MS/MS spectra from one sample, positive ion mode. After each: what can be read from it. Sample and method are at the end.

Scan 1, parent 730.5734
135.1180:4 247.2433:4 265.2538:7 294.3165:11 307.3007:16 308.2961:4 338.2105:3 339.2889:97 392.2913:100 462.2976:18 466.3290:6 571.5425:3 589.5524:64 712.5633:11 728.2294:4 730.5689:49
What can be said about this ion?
Ion C41H81NO7P+, likely [M+H]+ of C41H80NO7P; structure open. Likely class: Glycerophospholipids. It comes off at 466 s.
Fragment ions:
- m/z 265.2538 C18H33O+
- m/z 294.3165 C20H40N+
- m/z 307.3007 C21H39O+
- m/z 308.2961 C20H38NO+
- m/z 339.2889 C21H39O3+
- m/z 392.2913 C20H43NO4P+
- m/z 462.2976 C23H45NO6P+
- m/z 466.3290 C23H49NO6P+
- m/z 712.5633 C41H79NO6P+
- m/z 730.5689 precursor

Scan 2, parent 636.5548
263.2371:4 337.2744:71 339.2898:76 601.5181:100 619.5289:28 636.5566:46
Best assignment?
Fragments are those of a diacylglycerol. Mass fits DG 18:1_18:2, C39H70O5, as [M+NH4]+. Chain lengths come from the fragments; sn-positions and double-bond positions are open. It comes off at 463 s.
Fragment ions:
- m/z 263.2371 C18H31O+
- m/z 337.2744 C21H37O3+
- m/z 339.2898 C21H39O3+
- m/z 601.5181 C39H69O4+
- m/z 619.5289 C39H71O5+
- m/z 636.5566 precursor

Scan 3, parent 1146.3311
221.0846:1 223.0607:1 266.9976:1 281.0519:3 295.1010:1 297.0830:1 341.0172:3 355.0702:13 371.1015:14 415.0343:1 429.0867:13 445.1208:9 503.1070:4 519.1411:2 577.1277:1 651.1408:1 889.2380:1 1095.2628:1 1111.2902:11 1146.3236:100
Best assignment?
Unknown. It comes off at 483 s.

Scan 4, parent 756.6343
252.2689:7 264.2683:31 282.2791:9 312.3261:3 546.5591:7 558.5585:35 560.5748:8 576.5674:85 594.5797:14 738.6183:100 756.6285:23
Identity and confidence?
[M+H]+ of HexCer 18:1;O2/20:0, C44H85NO8 (rule-based lipid annotation). Double-bond positions are not determined. It comes off at 443 s.
Fragment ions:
- m/z 252.2689 C17H34N+
- m/z 264.2683 C18H34N+
- m/z 282.2791 C18H36NO+
- m/z 546.5591 C37H72NO+
- m/z 558.5585 C38H72NO+
- m/z 560.5748 C38H74NO+
- m/z 594.5797 C38H76NO3+
- m/z 756.6285 precursor

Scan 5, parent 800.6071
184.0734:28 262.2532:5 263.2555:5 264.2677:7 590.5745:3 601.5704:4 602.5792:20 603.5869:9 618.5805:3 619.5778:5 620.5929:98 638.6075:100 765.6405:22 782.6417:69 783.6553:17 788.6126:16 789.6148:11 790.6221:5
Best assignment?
Unknown. It comes off at 448 s.

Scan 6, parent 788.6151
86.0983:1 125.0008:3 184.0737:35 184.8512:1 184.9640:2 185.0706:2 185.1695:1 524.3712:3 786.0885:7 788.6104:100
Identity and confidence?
[M+H]+ of PC 36:1, C44H86NO8P (rule-based lipid annotation). Only the total of carbons and double bonds is known. It comes off at 448 s.
Fragment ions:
- m/z 125.0008 C2H6O4P+
- m/z 184.0737 C5H15NO4P+
- m/z 524.3712 C26H55NO7P+
- m/z 788.6104 precursor

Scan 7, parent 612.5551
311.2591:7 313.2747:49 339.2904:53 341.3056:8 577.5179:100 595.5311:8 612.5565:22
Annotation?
[M+NH4]+ of DG 16:0_18:1, C37H70O5 (rule-based lipid annotation). Chain lengths come from the fragments; sn-positions and double-bond positions are open. It comes off at 484 s.
Fragment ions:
- m/z 311.2591 C19H35O3+
- m/z 313.2747 C19H37O3+
- m/z 339.2904 C21H39O3+
- m/z 341.3056 C21H41O3+
- m/z 577.5179 C37H69O4+
- m/z 595.5311 C37H71O5+
- m/z 612.5565 precursor

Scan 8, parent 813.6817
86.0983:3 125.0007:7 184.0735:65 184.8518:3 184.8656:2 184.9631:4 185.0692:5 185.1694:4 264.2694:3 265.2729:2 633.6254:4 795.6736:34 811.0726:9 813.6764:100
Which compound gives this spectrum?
Lipid: SM 42:2;O2 (C47H93N2O6P, [M+H]+). Sum composition; the individual chains are not resolved. It comes off at 474 s.
Fragment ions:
- m/z 125.0007 C2H6O4P+
- m/z 184.0735 C5H15NO4P+
- m/z 185.0692 C4H14N2O4P+
- m/z 795.6736 C47H92N2O5P+

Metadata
Species: Mus musculus
Sample: time: 36 weeks of age; genotype: db/+ heterozygote; treatment: control diet; strain: BL6 (C57BL/6J); method: QTOF positive mode; material: sciatic nerve
Study: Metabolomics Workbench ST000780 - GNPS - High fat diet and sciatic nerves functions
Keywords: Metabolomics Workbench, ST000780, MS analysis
